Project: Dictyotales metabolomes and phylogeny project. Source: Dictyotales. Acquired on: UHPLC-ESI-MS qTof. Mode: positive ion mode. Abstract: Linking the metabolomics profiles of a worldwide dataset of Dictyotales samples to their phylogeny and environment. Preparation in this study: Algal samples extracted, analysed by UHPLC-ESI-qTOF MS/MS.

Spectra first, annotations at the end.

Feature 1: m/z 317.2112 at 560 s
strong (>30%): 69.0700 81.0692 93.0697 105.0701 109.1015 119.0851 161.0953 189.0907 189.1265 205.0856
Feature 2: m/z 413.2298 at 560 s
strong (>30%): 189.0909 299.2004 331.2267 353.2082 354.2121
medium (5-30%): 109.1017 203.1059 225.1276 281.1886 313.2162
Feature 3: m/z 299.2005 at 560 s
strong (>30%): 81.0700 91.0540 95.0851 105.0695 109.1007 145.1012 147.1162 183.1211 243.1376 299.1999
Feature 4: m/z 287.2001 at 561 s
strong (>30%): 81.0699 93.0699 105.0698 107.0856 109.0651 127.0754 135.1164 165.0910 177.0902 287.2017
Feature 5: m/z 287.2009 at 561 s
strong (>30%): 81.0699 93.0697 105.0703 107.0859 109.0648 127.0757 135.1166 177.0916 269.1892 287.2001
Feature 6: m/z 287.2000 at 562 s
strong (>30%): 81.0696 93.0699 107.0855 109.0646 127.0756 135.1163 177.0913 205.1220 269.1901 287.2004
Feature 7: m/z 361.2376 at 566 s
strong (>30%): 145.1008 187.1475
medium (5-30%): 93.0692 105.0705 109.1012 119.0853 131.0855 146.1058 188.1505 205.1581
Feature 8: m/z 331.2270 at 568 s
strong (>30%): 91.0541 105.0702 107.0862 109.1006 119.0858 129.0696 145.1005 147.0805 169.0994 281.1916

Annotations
1 (317.2112): C20H29O3+; most likely C20H28O3 as [M+H]+. No structure assigned. Estimated probability 0.83.
Chance of each structure for C20H28O3 [M+H]+: 0.06 CC(C)c1ccc2c(c1)C(O)CC1C(C)(C(=O)O)CCCC21C; 0.05 CC(C)=CCCC(C)C1CCC(C)C2=C1C(O)=C(C)C(=O)C2=O; 0.03 CC(C)=CCCC(C)C1CC(O)C(C)c2ccc(C(=O)O)cc21; 0.86 other
Peaks: 205.0856 C12H13O3+; 189.1265 C13H17O+; 189.0907 C12H13O2+; 161.0953 C11H13O+; 119.0851 C9H11+; 109.1015 C8H13+; 105.0701 C8H9+; 93.0697 C7H9+; 81.0692 C6H9+; 69.0700 C5H9+
2 (413.2298): C23H34NaO5+; most likely C23H34O5 as [M+Na]+. No structure assigned. Estimated probability 0.99.
Peaks: 353.2082 C21H30NaO3+ (loss of C2H4O2); 331.2267 C21H31O3+ (loss of C2H3NaO2); 313.2162 C21H29O2+; 299.2004 C20H27O2+; 281.1886 C18H26NaO+; 225.1276 C16H17O+; 203.1059 C13H15O2+; 189.0909 C12H13O2+; 109.1017 C8H13+
3 (299.2005): The ion is C20H27O2+.
Peaks: 299.1999 precursor; 243.1376 C16H19O2+ (loss of C4H8); 147.1162 C11H15+; 145.1012 C11H13+; 109.1007 C8H13+; 105.0695 C8H9+; 95.0851 C7H11+; 91.0540 C7H7+; 81.0700 C6H9+
4 (287.2001): The ion is C19H27O2+. Estimated probability 1.00.
Peaks: 287.2017 precursor; 177.0902 C11H13O2+; 165.0910 C10H13O2+; 135.1164 C10H15+; 127.0754 C7H11O2+; 109.0651 C7H9O+; 107.0856 C8H11+; 105.0698 C8H9+; 93.0699 C7H9+; 81.0699 C6H9+
5 (287.2009): The ion is C19H27O2+. Estimated probability 1.00.
Peaks: 287.2001 precursor; 269.1892 C19H25O+ (loss of H2O); 177.0916 C11H13O2+; 135.1166 C10H15+; 127.0757 C7H11O2+; 109.0648 C7H9O+; 107.0859 C8H11+; 105.0703 C8H9+; 93.0697 C7H9+; 81.0699 C6H9+
6 (287.2000): The ion is C19H27O2+. Estimated probability 1.00.
Peaks: 287.2004 precursor; 269.1901 C19H25O+ (loss of H2O); 205.1220 C13H17O2+ (loss of C6H10); 177.0913 C11H13O2+; 135.1163 C10H15+; 127.0756 C7H11O2+; 109.0646 C7H9O+; 107.0855 C8H11+; 93.0699 C7H9+; 81.0696 C6H9+
7 (361.2376): The ion is C22H33O4+.
Peaks: 205.1581 C14H21O+; 187.1475 C14H19+; 145.1008 C11H13+; 131.0855 C10H11+; 119.0853 C9H11+; 109.1012 C8H13+; 105.0705 C8H9+; 93.0692 C7H9+
8 (331.2270): The ion is C21H31O3+. Estimated probability 0.98.
Peaks: 281.1916 C20H25O+ (loss of CH6O2); 147.0805 C10H11O+; 145.1005 C11H13+; 129.0696 C10H9+; 119.0858 C9H11+; 109.1006 C8H13+; 107.0862 C8H11+; 105.0702 C8H9+; 91.0541 C7H7+
